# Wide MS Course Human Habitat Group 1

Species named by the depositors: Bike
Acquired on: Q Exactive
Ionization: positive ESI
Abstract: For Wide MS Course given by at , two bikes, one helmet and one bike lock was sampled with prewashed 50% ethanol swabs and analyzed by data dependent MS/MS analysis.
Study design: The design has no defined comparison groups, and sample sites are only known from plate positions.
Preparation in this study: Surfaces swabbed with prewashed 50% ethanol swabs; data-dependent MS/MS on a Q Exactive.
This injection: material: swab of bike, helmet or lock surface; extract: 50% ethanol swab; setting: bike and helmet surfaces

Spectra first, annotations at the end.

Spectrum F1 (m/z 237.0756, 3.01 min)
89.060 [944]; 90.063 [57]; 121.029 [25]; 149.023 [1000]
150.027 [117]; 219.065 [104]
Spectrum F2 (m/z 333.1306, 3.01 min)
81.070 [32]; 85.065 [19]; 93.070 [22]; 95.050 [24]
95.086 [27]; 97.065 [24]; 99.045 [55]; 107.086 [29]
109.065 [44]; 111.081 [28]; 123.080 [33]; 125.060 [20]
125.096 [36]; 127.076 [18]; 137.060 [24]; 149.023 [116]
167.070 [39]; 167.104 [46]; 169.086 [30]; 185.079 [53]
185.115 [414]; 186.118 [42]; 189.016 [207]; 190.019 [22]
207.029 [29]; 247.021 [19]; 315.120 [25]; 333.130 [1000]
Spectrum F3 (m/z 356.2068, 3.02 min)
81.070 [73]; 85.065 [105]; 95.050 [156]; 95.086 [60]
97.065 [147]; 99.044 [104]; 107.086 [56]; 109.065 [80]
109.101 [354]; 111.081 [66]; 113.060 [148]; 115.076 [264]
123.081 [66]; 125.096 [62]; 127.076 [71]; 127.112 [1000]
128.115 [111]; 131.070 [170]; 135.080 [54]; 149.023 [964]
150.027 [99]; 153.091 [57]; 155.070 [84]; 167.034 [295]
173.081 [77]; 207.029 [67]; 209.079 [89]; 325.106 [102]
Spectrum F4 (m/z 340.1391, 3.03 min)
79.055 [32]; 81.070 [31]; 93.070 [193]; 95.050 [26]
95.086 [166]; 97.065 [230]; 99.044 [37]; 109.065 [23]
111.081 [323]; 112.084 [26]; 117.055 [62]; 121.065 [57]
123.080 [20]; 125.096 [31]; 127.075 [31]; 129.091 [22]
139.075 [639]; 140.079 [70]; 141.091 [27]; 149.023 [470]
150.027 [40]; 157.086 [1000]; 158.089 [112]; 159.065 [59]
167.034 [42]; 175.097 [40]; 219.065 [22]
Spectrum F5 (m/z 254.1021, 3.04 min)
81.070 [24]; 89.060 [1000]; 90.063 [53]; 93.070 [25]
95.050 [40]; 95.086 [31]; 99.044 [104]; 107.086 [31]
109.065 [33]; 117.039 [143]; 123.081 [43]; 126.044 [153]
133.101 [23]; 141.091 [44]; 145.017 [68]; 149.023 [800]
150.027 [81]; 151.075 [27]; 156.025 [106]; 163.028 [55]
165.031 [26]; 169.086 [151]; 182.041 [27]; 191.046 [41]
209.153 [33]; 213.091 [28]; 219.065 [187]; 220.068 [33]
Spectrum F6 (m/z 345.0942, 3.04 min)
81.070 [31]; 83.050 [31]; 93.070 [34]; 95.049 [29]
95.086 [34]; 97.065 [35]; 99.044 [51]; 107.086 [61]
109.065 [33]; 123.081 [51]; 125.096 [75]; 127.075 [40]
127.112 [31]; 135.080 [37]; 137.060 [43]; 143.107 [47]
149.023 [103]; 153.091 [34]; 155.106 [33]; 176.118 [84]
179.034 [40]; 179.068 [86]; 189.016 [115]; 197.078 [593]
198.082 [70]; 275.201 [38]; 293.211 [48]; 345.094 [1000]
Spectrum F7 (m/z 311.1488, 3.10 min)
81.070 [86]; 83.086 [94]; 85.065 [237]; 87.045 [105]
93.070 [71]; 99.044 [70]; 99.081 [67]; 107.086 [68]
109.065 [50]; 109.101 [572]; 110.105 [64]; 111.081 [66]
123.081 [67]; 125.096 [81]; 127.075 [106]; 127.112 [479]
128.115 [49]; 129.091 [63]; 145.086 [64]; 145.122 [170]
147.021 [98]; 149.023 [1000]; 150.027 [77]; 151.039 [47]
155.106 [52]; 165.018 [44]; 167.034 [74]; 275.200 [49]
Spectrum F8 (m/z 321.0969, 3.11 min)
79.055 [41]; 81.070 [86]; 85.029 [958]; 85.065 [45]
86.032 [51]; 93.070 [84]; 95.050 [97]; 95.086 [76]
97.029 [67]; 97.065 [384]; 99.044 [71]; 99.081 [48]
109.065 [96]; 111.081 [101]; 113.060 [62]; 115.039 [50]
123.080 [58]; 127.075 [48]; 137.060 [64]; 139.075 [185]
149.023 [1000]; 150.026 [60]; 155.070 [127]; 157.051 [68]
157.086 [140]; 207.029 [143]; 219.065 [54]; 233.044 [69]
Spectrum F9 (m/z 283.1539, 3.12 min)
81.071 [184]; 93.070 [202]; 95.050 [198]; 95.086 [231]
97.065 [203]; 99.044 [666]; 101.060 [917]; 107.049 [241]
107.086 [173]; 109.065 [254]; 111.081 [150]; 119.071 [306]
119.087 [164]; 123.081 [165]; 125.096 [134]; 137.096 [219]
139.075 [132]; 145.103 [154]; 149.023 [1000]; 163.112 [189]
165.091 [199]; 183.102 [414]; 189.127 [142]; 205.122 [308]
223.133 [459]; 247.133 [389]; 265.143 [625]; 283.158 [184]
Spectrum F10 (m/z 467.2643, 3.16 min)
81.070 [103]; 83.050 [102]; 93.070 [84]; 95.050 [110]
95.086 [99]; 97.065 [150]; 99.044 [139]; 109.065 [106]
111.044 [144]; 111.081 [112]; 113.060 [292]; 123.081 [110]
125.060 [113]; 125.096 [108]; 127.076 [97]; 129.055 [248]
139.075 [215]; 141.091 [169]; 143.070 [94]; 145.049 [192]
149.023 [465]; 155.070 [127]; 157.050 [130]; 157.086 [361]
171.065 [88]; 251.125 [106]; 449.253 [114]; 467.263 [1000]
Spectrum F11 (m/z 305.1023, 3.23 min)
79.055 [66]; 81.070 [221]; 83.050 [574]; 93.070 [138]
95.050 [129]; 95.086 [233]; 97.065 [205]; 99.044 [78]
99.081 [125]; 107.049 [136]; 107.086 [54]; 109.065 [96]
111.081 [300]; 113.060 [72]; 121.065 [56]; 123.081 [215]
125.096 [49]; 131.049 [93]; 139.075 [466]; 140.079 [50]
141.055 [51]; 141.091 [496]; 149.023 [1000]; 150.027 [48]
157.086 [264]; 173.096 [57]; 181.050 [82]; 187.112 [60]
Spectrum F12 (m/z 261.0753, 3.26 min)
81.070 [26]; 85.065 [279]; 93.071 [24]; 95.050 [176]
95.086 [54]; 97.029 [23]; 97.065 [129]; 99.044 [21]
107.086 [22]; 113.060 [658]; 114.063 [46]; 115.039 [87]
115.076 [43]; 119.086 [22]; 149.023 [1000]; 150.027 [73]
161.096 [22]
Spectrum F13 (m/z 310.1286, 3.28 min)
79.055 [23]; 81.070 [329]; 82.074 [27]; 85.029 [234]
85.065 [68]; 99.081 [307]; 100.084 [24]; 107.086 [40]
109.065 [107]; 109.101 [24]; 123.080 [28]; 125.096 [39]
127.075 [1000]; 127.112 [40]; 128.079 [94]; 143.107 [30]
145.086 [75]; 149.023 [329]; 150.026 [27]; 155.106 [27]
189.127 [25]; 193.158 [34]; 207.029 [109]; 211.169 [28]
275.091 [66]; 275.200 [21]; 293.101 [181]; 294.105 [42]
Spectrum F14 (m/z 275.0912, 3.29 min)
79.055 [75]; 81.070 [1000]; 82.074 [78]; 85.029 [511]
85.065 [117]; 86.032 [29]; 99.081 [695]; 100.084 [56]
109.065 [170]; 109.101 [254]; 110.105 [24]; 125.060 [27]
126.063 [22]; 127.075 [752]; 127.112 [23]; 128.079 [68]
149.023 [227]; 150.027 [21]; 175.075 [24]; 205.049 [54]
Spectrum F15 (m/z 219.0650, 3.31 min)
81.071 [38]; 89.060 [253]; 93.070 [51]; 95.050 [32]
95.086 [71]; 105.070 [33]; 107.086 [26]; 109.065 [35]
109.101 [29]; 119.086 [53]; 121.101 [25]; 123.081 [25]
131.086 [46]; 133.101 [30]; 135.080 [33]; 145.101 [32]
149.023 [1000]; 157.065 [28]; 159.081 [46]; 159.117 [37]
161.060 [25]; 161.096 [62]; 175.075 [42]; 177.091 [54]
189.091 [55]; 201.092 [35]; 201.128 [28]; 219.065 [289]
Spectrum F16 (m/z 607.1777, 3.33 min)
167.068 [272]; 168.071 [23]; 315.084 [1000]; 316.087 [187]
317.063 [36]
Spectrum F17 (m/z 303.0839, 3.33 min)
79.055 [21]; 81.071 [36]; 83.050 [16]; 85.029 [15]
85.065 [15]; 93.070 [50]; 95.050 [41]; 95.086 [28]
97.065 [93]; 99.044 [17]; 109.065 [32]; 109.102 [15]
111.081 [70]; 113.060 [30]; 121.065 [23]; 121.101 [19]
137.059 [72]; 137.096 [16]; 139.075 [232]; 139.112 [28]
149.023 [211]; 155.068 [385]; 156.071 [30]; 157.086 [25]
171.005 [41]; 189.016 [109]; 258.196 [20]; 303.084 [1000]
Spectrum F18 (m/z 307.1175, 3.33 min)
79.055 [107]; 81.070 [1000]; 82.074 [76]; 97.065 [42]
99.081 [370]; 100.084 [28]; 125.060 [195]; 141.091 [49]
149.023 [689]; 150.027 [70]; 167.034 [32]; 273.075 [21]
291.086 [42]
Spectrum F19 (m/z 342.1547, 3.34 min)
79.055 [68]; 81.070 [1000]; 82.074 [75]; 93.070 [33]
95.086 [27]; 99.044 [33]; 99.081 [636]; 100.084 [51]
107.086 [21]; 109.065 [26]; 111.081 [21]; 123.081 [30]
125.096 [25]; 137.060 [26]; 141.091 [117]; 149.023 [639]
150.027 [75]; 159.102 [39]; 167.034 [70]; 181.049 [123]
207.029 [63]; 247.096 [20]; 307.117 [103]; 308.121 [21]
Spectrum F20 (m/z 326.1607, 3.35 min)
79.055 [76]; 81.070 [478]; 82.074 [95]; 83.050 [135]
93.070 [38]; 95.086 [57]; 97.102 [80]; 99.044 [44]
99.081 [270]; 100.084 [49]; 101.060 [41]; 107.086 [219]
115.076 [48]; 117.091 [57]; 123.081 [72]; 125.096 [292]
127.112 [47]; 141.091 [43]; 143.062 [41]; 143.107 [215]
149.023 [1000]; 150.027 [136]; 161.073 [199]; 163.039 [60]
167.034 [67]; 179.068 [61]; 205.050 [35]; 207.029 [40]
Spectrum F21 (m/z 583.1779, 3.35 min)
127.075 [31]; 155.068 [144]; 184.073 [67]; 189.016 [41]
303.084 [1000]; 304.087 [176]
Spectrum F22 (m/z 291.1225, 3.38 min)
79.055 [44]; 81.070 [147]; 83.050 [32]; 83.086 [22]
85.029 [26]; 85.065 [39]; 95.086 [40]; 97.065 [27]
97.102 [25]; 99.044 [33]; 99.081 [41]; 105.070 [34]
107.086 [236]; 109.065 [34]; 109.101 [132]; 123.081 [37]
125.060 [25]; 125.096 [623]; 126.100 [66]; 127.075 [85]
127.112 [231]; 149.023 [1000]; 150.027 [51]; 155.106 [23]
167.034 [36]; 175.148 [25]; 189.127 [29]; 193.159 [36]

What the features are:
F1 (237.0756): Ion formula probably C12H13O5+.
Fragment ions: 219.065: C12H11O4+ | 89.060: C4H9O2+
Candidates, with the chance of each: 0.30 2-[2-(2-hydroxyethoxy)ethoxycarbonyl]benzoic acid, O=C(O)c1ccccc1C(=O)OCCOCCO as [M+H-H2O]+ | 0.06 O=C1OCCOCCOC(=O)c2ccccc21 as [M+H]+ | 0.05 bis(2-hydroxyethyl) benzene-1,2-dicarboxylate, O=C(OCCO)c1ccccc1C(=O)OCCO as [M+H-H2O]+ | 0.04 O=C1OCCOCCOC(=O)c2ccc1cc2 as [M+H]+ | 0.04 2-(2-ethenoxyethoxycarbonyl)benzoic acid, C=COCCOC(=O)c1ccccc1C(=O)O as [M+H]+ | 0.51 none of these
F2 (333.1306): Ion C16H22NaO6+, likely [M+Na]+ of C16H22O6; structure open. Likely class: Benzene and substituted derivatives.
Fragment ions: 333.130: C16H22NaO6+ precursor | 315.120: C16H20NaO5+ | 247.021: C10H8NaO6+ | 207.029: C10H7O5+ | 189.016: C8H6NaO4+ | 185.115: C8H18NaO3+ | 185.079: C7H14NaO4+ | 169.086: C9H13O3+ | 167.104: C8H16NaO2+ | 167.070: C9H11O3+ | 137.060: C8H9O2+ | 127.076: C7H11O2+ | 125.060: C7H9O2+ | 111.081: C7H11O+ | 109.065: C7H9O+ | 107.086: C8H11+ | 99.045: C5H7O2+ | 97.065: C6H9O+ | 95.086: C7H11+ | 95.050: C6H7O+ | 93.070: C7H9+ | 85.065: C5H9O+ | 81.070: C6H9+
F3 (356.2068): Composition C18H30NO6+; not identified further.
Fragment ions: 173.081: C8H13O4+ | 167.034: C8H7O4+ | 155.070: C8H11O3+ | 153.091: C9H13O2+ | 135.080: C9H11O+ | 131.070: C6H11O3+ | 127.112: C8H15O+ | 127.076: C7H11O2+ | 115.076: C6H11O2+ | 113.060: C6H9O2+ | 111.081: C7H11O+ | 109.101: C8H13+ | 109.065: C7H9O+ | 107.086: C8H11+ | 99.044: C5H7O2+ | 97.065: C6H9O+ | 95.086: C7H11+ | 95.050: C6H7O+ | 85.065: C5H9O+ | 81.070: C6H9+
F4 (340.1391): Ion C16H22NO7+, likely [M+NH4]+ of C16H18O7; structure open.
Fragment ions: 175.097: C8H15O4+ | 167.034: C8H7O4+ | 159.065: C7H11O4+ | 157.086: C8H13O3+ | 139.075: C8H11O2+ | 121.065: C8H9O+ | 117.055: C5H9O3+ | 111.081: C7H11O+ | 97.065: C6H9O+ | 95.086: C7H11+ | 93.070: C7H9+
Candidates for C16H18O7 [M+NH4]+, with the chance of each: 0.11 2-(5-carboxy-2-ethyl-4-oxopentoxy)carbonylbenzoic acid, CCC(COC(=O)c1ccccc1C(=O)O)CC(=O)CC(=O)O | 0.03 2-[2-(carboxymethyl)-5-oxohexoxy]carbonylbenzoic acid, CC(=O)CCC(COC(=O)c1ccccc1C(=O)O)CC(=O)O | 0.86 none of these
F5 (254.1021): Composition C12H16NO5+; not identified further.
Fragment ions: 219.065: C12H11O4+ | 169.086: C9H13O3+ | 141.091: C8H13O2+ | 99.044: C5H7O2+ | 89.060: C4H9O2+
F6 (345.0942): Ion C16H18NaO7+, likely [M+Na]+ of C16H18O7; structure open.
Fragment ions: 345.094: C16H18NaO7+ precursor | 197.078: C8H14NaO4+ | 189.016: C8H6NaO4+ | 179.068: C8H12NaO3+ | 179.034: C9H7O4+ | 155.106: C9H15O2+ | 153.091: C9H13O2+ | 143.107: C8H15O2+ | 137.060: C8H9O2+ | 135.080: C9H11O+ | 127.112: C8H15O+ | 127.075: C7H11O2+ | 109.065: C7H9O+ | 107.086: C8H11+ | 99.044: C5H7O2+ | 97.065: C6H9O+ | 95.086: C7H11+ | 95.049: C6H7O+ | 93.070: C7H9+ | 83.050: C5H7O+ | 81.070: C6H9+
Candidates for C16H18O7 [M+Na]+, with the chance of each: 0.14 2-(5-carboxy-2-ethyl-4-oxopentoxy)carbonylbenzoic acid, CCC(COC(=O)c1ccccc1C(=O)O)CC(=O)CC(=O)O | 0.86 none of these
F7 (311.1488): Ion C16H23O6+, likely [M+H]+ of C16H22O6; structure open. Likely class: Benzene and substituted derivatives.
Fragment ions: 167.034: C8H7O4+ | 165.018: C8H5O4+ | 155.106: C9H15O2+ | 151.039: C8H7O3+ | 145.122: C8H17O2+ | 145.086: C7H13O3+ | 129.091: C7H13O2+ | 127.112: C8H15O+ | 127.075: C7H11O2+ | 111.081: C7H11O+ | 109.101: C8H13+ | 109.065: C7H9O+ | 107.086: C8H11+ | 99.081: C6H11O+ | 99.044: C5H7O2+ | 93.070: C7H9+ | 87.045: C4H7O2+ | 85.065: C5H9O+ | 83.086: C6H11+ | 81.070: C6H9+
F8 (321.0969): Ion formula probably C16H17O7+.
Fragment ions: 233.044: C12H9O5+ | 219.065: C12H11O4+ | 207.029: C10H7O5+ | 157.086: C8H13O3+ | 155.070: C8H11O3+ | 139.075: C8H11O2+ | 137.060: C8H9O2+ | 127.075: C7H11O2+ | 115.039: C5H7O3+ | 113.060: C6H9O2+ | 111.081: C7H11O+ | 109.065: C7H9O+ | 99.081: C6H11O+ | 99.044: C5H7O2+ | 97.065: C6H9O+ | 97.029: C5H5O2+ | 95.086: C7H11+ | 95.050: C6H7O+ | 93.070: C7H9+ | 85.065: C5H9O+ | 85.029: C4H5O2+ | 81.070: C6H9+ | 79.055: C6H7+
F9 (283.1539): Composition C15H23O5+; not identified further.
Fragment ions: 265.143: C15H21O4+ | 247.133: C15H19O3+ | 223.133: C13H19O3+ | 205.122: C13H17O2+ | 189.127: C13H17O+ | 183.102: C10H15O3+ | 165.091: C10H13O2+ | 163.112: C11H15O+ | 139.075: C8H11O2+ | 137.096: C9H13O+ | 119.071: C5H11O3+ | 111.081: C7H11O+ | 109.065: C7H9O+ | 107.086: C8H11+ | 107.049: C7H7O+ | 101.060: C5H9O2+ | 99.044: C5H7O2+ | 97.065: C6H9O+ | 95.086: C7H11+ | 95.050: C6H7O+ | 93.070: C7H9+ | 81.071: C6H9+
F10 (467.2643): Ion formula probably C25H39O8+.
Fragment ions: 467.263: C25H39O8+ precursor | 449.253: C25H37O7+ | 171.065: C8H11O4+ | 157.086: C8H13O3+ | 157.050: C7H9O4+ | 155.070: C8H11O3+ | 145.049: C6H9O4+ | 143.070: C7H11O3+ | 141.091: C8H13O2+ | 139.075: C8H11O2+ | 129.055: C6H9O3+ | 127.076: C7H11O2+ | 125.060: C7H9O2+ | 113.060: C6H9O2+ | 111.081: C7H11O+ | 111.044: C6H7O2+ | 109.065: C7H9O+ | 99.044: C5H7O2+ | 97.065: C6H9O+ | 95.086: C7H11+ | 95.050: C6H7O+ | 93.070: C7H9+ | 83.050: C5H7O+ | 81.070: C6H9+
F11 (305.1023): Ion C16H17O6+, likely [M+H]+ of C16H16O6; structure open.
Fragment ions: 187.112: C13H15O+ | 181.050: C9H9O4+ | 173.096: C12H13O+ | 157.086: C8H13O3+ | 141.091: C8H13O2+ | 141.055: C7H9O3+ | 139.075: C8H11O2+ | 131.049: C9H7O+ | 121.065: C8H9O+ | 113.060: C6H9O2+ | 111.081: C7H11O+ | 109.065: C7H9O+ | 107.086: C8H11+ | 107.049: C7H7O+ | 99.081: C6H11O+ | 99.044: C5H7O2+ | 97.065: C6H9O+ | 95.086: C7H11+ | 95.050: C6H7O+ | 93.070: C7H9+ | 83.050: C5H7O+ | 81.070: C6H9+ | 79.055: C6H7+
F12 (261.0753): Ion formula probably C14H13O5+.
Fragment ions: 115.039: C5H7O3+ | 113.060: C6H9O2+ | 97.065: C6H9O+ | 95.050: C6H7O+
F13 (310.1286): Ion C15H20NO6+, likely [M+NH4]+ of C15H16O6; structure open.
Fragment ions: 293.101: C15H17O6+ | 275.091: C15H15O5+ | 207.029: C10H7O5+ | 145.086: C7H13O3+ | 127.112: C8H15O+ | 127.075: C7H11O2+ | 109.065: C7H9O+ | 99.081: C6H11O+ | 85.065: C5H9O+ | 85.029: C4H5O2+ | 81.070: C6H9+
F14 (275.0912): Ion formula probably C15H15O5+.
Fragment ions: 205.049: C11H9O4+ | 127.075: C7H11O2+ | 109.065: C7H9O+ | 85.065: C5H9O+ | 85.029: C4H5O2+ | 81.070: C6H9+ | 79.055: C6H7+
F15 (219.0650): Composition C12H11O4+; not identified further. Likely class: Benzene and substituted derivatives.
Fragment ions: 219.065: C12H11O4+ precursor | 175.075: C11H11O2+ | 131.086: C10H11+ | 119.086: C9H11+
F16 (607.1777): Composition C30H32NaO12+; not identified further.
Fragment ions: 315.084: C15H16NaO6+ | 167.068: C7H12NaO3+
F17 (303.0839): Ion C14H16NaO6+, likely [M+Na]+ of C14H16O6; structure open.
Fragment ions: 303.084: C14H16NaO6+ precursor | 189.016: C8H6NaO4+ | 157.086: C8H13O3+ | 155.068: C6H12NaO3+ | 139.075: C8H11O2+ | 137.096: C9H13O+ | 137.059: C8H9O2+ | 121.101: C9H13+ | 121.065: C8H9O+ | 113.060: C6H9O2+ | 111.081: C7H11O+ | 109.065: C7H9O+ | 99.044: C5H7O2+ | 97.065: C6H9O+ | 95.086: C7H11+ | 95.050: C6H7O+ | 93.070: C7H9+ | 85.029: C4H5O2+ | 83.050: C5H7O+ | 81.071: C6H9+ | 79.055: C6H7+
F18 (307.1175): Ion C16H19O6+, likely [M+H]+ of C16H18O6; structure open.
Fragment ions: 291.086: C15H15O6+ | 141.091: C8H13O2+ | 125.060: C7H9O2+ | 99.081: C6H11O+ | 97.065: C6H9O+ | 81.070: C6H9+ | 79.055: C6H7+
F19 (342.1547): Ion C16H24NO7+, likely [M+NH4]+ of C16H20O7; structure open. Likely class: Benzene and substituted derivatives.
Fragment ions: 307.117: C16H19O6+ | 181.049: C9H9O4+ | 167.034: C8H7O4+ | 141.091: C8H13O2+ | 99.081: C6H11O+ | 81.070: C6H9+ | 79.055: C6H7+
F20 (326.1607): Ion C16H24NO6+, likely [M+NH4]+ of C16H20O6; structure open.
Fragment ions: 167.034: C8H7O4+ | 163.039: C9H7O3+ | 143.107: C8H15O2+ | 141.091: C8H13O2+ | 127.112: C8H15O+ | 117.091: C6H13O2+ | 115.076: C6H11O2+ | 107.086: C8H11+ | 101.060: C5H9O2+ | 99.081: C6H11O+ | 99.044: C5H7O2+ | 97.102: C7H13+ | 95.086: C7H11+ | 83.050: C5H7O+ | 81.070: C6H9+ | 79.055: C6H7+
F21 (583.1779): Composition C28H32NaO12+; not identified further. Likely class: Benzene and substituted derivatives.
Fragment ions: 303.084: C14H16NaO6+ | 189.016: C8H6NaO4+ | 155.068: C6H12NaO3+
F22 (291.1225): Composition C16H19O5+; not identified further.
Fragment ions: 127.112: C8H15O+ | 127.075: C7H11O2+ | 109.101: C8H13+ | 107.086: C8H11+ | 99.081: C6H11O+ | 95.086: C7H11+ | 81.070: C6H9+ | 79.055: C6H7+
